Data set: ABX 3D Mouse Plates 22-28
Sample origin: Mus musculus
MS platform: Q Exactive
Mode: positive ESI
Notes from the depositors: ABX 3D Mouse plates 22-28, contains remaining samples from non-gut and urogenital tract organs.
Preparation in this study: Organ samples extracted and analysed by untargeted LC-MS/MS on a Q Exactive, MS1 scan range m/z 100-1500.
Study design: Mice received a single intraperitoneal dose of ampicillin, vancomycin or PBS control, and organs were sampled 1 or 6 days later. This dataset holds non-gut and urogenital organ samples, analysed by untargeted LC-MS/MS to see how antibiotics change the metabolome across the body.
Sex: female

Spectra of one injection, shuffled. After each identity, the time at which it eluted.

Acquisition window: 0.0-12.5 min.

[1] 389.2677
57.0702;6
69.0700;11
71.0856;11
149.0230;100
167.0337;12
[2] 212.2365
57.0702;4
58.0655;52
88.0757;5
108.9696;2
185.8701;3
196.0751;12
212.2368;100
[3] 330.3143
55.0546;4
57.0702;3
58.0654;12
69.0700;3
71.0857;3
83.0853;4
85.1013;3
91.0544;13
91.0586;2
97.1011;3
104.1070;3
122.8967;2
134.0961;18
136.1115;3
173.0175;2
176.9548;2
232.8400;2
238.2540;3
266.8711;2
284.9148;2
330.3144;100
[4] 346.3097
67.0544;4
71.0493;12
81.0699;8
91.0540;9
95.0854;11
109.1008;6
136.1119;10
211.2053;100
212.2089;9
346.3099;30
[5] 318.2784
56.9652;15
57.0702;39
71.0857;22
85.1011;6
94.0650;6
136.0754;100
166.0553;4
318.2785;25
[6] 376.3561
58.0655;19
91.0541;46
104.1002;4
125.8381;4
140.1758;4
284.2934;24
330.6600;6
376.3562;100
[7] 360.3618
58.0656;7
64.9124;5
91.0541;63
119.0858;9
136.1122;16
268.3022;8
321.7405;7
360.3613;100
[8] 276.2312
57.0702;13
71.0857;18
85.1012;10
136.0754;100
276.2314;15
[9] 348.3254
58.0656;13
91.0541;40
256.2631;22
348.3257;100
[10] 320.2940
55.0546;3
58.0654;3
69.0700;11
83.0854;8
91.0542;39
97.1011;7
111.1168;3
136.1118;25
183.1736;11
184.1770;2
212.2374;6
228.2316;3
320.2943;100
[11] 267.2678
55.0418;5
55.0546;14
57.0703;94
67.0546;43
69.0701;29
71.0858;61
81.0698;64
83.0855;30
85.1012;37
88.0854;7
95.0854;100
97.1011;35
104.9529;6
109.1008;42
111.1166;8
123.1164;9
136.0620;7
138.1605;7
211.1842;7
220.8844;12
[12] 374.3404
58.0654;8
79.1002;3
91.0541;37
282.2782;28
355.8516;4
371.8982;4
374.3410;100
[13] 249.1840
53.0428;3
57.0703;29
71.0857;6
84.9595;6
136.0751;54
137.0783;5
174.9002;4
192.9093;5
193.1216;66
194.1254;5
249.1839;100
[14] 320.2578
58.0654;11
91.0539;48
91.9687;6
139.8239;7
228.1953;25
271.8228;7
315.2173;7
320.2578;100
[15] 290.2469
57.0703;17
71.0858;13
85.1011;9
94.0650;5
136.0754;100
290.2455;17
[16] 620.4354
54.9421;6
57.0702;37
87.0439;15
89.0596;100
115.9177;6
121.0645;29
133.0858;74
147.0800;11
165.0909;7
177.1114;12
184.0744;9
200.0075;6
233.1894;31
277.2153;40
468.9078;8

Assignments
1 (389.2677): The ion is C24H37O4+. Likely class: Benzene and substituted derivatives. Elutes at 8.02 min.
Fragment ions: 167.0337: C8H7O4+ | 149.0230: C8H5O3+ | 71.0856: C5H11+ | 69.0700: C5H9+ | 57.0702: C4H9+
2 (212.2365): The ion is C14H30N+. (p = 0.97). Elutes at 6.26 min.
Fragment ions: 212.2368: C14H30N+ precursor | 58.0655: C3H8N+ | 57.0702: C4H9+
3 (330.3143): The ion is C23H40N+. (p = 0.95). Elutes at 6.83 min.
Fragment ions: 330.3144: C23H40N+ precursor | 136.1115: C9H14N+ | 134.0961: C9H12N+ | 97.1011: C7H13+ | 91.0544: C7H7+ | 85.1013: C6H13+ | 83.0853: C6H11+ | 71.0857: C5H11+ | 69.0700: C5H9+ | 58.0654: C3H8N+ | 57.0702: C4H9+ | 55.0546: C4H7+
4 (346.3097): C23H40NO+; most likely C23H40NO as [M]+. No structure assigned. Likely class: Benzene and substituted derivatives. (p = 0.97). Elutes at 6.06 min.
Fragment ions: 346.3099: C23H40NO+ precursor | 211.2053: C14H27O+ | 136.1119: C9H14N+ | 109.1008: C8H13+ | 95.0854: C7H11+ | 91.0540: C7H7+ | 81.0699: C6H9+ | 71.0493: C4H7O+ | 67.0544: C5H7+
Chance of each structure for C23H40NO [M]+: CCCCCCCCCCC(=O)CCC[N+](C)(C)Cc1ccccc1 (in silico), p=17% | other, p=83%
5 (318.2784): The ion is C21H36NO+. Elutes at 7.88 min.
Fragment ions: 318.2785: C21H36NO+ precursor | 136.0754: C8H10NO+ | 94.0650: C6H8N+ | 85.1011: C6H13+ | 71.0857: C5H11+ | 57.0702: C4H9+
6 (376.3561): C25H46NO+; most likely C25H46NO as [M]+. No structure assigned. Likely class: Benzene and substituted derivatives. (p = 0.96). Elutes at 5.71 min.
Fragment ions: 376.3562: C25H46NO+ precursor | 284.2934: C18H38NO+ | 91.0541: C7H7+ | 58.0655: C3H8N+
Chance of each structure for C25H46NO [M]+: C[N+](C)(CCCCCCCCCCCCCCCCO)Cc1ccccc1 (in silico), p=18% | other, p=82%
7 (360.3618): The ion is C25H46N+. Elutes at 7.63 min.
Fragment ions: 360.3613: C25H46N+ precursor | 136.1122: C9H14N+ | 119.0858: C9H11+ | 91.0541: C7H7+ | 58.0656: C3H8N+
8 (276.2312): C18H30NO+; most likely C18H29NO as [M+H]+. No structure assigned. (p = 0.75). Elutes at 7.10 min.
Fragment ions: 276.2314: C18H30NO+ precursor | 136.0754: C8H10NO+ | 85.1012: C6H13+ | 71.0857: C5H11+ | 57.0702: C4H9+
9 (348.3254): The ion is C23H42NO+. Likely class: Benzene and substituted derivatives. (p = 1.00). Elutes at 5.09 min.
Fragment ions: 348.3257: C23H42NO+ precursor | 256.2631: C16H34NO+ | 91.0541: C7H7+ | 58.0656: C3H8N+
10 (320.2940): The ion is C21H38NO+. Likely class: Benzene and substituted derivatives. (p = 1.00). Elutes at 5.11 min.
Fragment ions: 320.2943: C21H38NO+ precursor | 228.2316: C14H30NO+ | 212.2374: C14H30N+ | 183.1736: C12H23O+ | 136.1118: C9H14N+ | 111.1168: C8H15+ | 97.1011: C7H13+ | 91.0542: C7H7+ | 83.0854: C6H11+ | 69.0700: C5H9+ | 58.0654: C3H8N+ | 55.0546: C4H7+
11 (267.2678): The ion is C18H35O+. Likely class: Fatty Acyls. (p = 1.00). Elutes at 6.77 min.
Fragment ions: 123.1164: C9H15+ | 111.1166: C8H15+ | 109.1008: C8H13+ | 97.1011: C7H13+ | 95.0854: C7H11+ | 85.1012: C6H13+ | 83.0855: C6H11+ | 81.0698: C6H9+ | 71.0858: C5H11+ | 69.0701: C5H9+ | 67.0546: C5H7+ | 57.0703: C4H9+ | 55.0546: C4H7+
12 (374.3404): C25H44NO+; most likely C25H44NO as [M]+. No structure assigned. Likely class: Benzene and substituted derivatives. (p = 0.96). Elutes at 6.20 min.
Fragment ions: 374.3410: C25H44NO+ precursor | 282.2782: C18H36NO+ | 91.0541: C7H7+ | 58.0654: C3H8N+
Chance of each structure for C25H44NO [M]+: benzyl-hexadecanoyl-dimethylazanium, CCCCCCCCCCCCCCCC(=O)[N+](C)(C)Cc1ccccc1, p=16% | CC(=O)CCCCCCCCCCCCCC[N+](C)(C)Cc1ccccc1 (in silico), p=14% | other, p=70%
13 (249.1840): The ion is C16H25O2+. May be an in-source fragment. (p = 0.99). Elutes at 6.36 min.
Fragment ions: 249.1839: C16H25O2+ precursor | 193.1216: C12H17O2+ | 71.0857: C5H11+ | 57.0703: C4H9+
14 (320.2578): C20H34NO2+; most likely C20H34NO2 as [M]+. No structure assigned. Likely class: Benzene and substituted derivatives. Elutes at 4.15 min.
Fragment ions: 320.2578: C20H34NO2+ precursor | 228.1953: C13H26NO2+ | 91.0539: C7H7+ | 58.0654: C3H8N+
Chance of each structure for C20H34NO2 [M]+: C[N+](C)(CCCCCCCCCCC(=O)O)Cc1ccccc1 (in silico), p=17% | other, p=83%
15 (290.2469): C19H32NO+; most likely C19H31NO as [M+H]+. No structure assigned. Elutes at 7.31 min.
Fragment ions: 290.2455: C19H32NO+ precursor | 136.0754: C8H10NO+ | 94.0650: C6H8N+ | 85.1011: C6H13+ | 71.0858: C5H11+ | 57.0703: C4H9+
16 (620.4354): Level 3: related to the [M+NH4]+ ion of Nonoxynol-9, CCCCCCCCCc1ccc(OCCOCCOCCOCCOCCOCCOCCOCCOCCO)cc1, with -CH2 (-14.0157 Da). (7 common, 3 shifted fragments) Ion C32H62NO10+, neutral C32H58O10. Most simply one CH2 fewer (demethylated form or lower homolog), position undetermined. The formula is firmer than the structure. Elutes at 6.45 min.
Fragment ions: 277.2153: C18H29O2+ | 233.1894: C16H25O+ | 177.1114: C8H17O4+ | 165.0909: C10H13O2+ | 147.0800: C10H11O+ | 133.0858: C6H13O3+ | 121.0645: C8H9O+ | 89.0596: C4H9O2+ | 87.0439: C4H7O2+ | 57.0702: C4H9+
